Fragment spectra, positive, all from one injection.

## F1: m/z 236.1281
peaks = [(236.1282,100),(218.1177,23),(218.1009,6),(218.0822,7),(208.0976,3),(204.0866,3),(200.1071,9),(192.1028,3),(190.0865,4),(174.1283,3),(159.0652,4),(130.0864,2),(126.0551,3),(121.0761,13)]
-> Composition C13H18NO3+; not identified further. Estimated probability 0.99. It comes off at 428 s.
Peak formulas, by exact mass: 236.1282: C13H18NO3+ (precursor); 218.1177: C13H16NO2+; 208.0976: C11H14NO3+; 200.1071: C13H14NO+; 192.1028: C11H14NO2+; 190.0865: C11H12NO2+; 174.1283: C12H16N+; 130.0864: C6H12NO2+; 126.0551: C6H8NO2+

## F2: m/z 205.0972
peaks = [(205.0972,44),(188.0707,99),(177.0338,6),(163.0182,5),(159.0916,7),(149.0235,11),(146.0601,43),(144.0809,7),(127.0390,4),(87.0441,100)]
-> Composition C11H13N2O2+; not identified further. Likely class: Indoles and derivatives. Estimated probability 1.00. It comes off at 430 s.
Peak formulas, by exact mass: 205.0972: C11H13N2O2+ (precursor); 188.0707: C11H10NO2+; 159.0916: C10H11N2+; 146.0601: C9H8NO+; 144.0809: C10H10N+; 87.0441: C4H7O2+

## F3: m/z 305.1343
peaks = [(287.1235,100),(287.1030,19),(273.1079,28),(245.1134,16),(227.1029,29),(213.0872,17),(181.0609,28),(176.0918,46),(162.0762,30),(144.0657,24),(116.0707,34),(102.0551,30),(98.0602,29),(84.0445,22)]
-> C12H21N2O7+; most likely C12H20N2O7 as [M+H]+. No structure assigned. Estimated probability 0.99. It comes off at 433 s.
Peak formulas, by exact mass: 287.1235: C12H19N2O6+; 273.1079: C11H17N2O6+; 245.1134: C10H17N2O5+; 227.1029: C10H15N2O4+; 213.0872: C9H13N2O4+; 176.0918: C7H14NO4+; 162.0762: C6H12NO4+; 144.0657: C6H10NO3+; 116.0707: C5H10NO2+; 102.0551: C4H8NO2+; 98.0602: C5H8NO+; 84.0445: C4H6NO+

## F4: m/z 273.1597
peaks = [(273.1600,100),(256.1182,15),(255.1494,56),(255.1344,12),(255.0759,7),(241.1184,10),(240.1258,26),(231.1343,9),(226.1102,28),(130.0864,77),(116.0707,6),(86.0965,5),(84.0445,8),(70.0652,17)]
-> Composition C16H21N2O2+; not identified further. Estimated probability 0.95. It comes off at 434 s.
Peak formulas, by exact mass: 273.1600: C16H21N2O2+ (precursor); 255.1494: C16H19N2O+; 240.1258: C15H16N2O+•; 226.1102: C14H14N2O+•; 130.0864: C6H12NO2+; 116.0707: C5H10NO2+; 86.0965: C5H12N+; 84.0445: C4H6NO+; 70.0652: C4H8N+

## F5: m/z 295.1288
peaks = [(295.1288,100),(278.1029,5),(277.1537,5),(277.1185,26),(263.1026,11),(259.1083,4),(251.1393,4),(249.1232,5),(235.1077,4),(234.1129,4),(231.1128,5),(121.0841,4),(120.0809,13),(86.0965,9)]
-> Composition C14H19N2O5+; not identified further. Estimated probability 1.00. It comes off at 435 s.
Peak formulas, by exact mass: 295.1288: C14H19N2O5+ (precursor); 278.1029: C14H16NO5+; 277.1185: C14H17N2O4+; 263.1026: C13H15N2O4+; 259.1083: C14H15N2O3+; 251.1393: C13H19N2O3+; 249.1232: C13H17N2O3+; 235.1077: C12H15N2O3+; 234.1129: C13H16NO3+; 231.1128: C13H15N2O2+; 120.0809: C8H10N+; 86.0965: C5H12N+

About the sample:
Source given for the study: environmental samples
Sample metadata: extract: PPL solid-phase extraction; method: laboratory 24; material: algae extract 45% in marine DOM
Title: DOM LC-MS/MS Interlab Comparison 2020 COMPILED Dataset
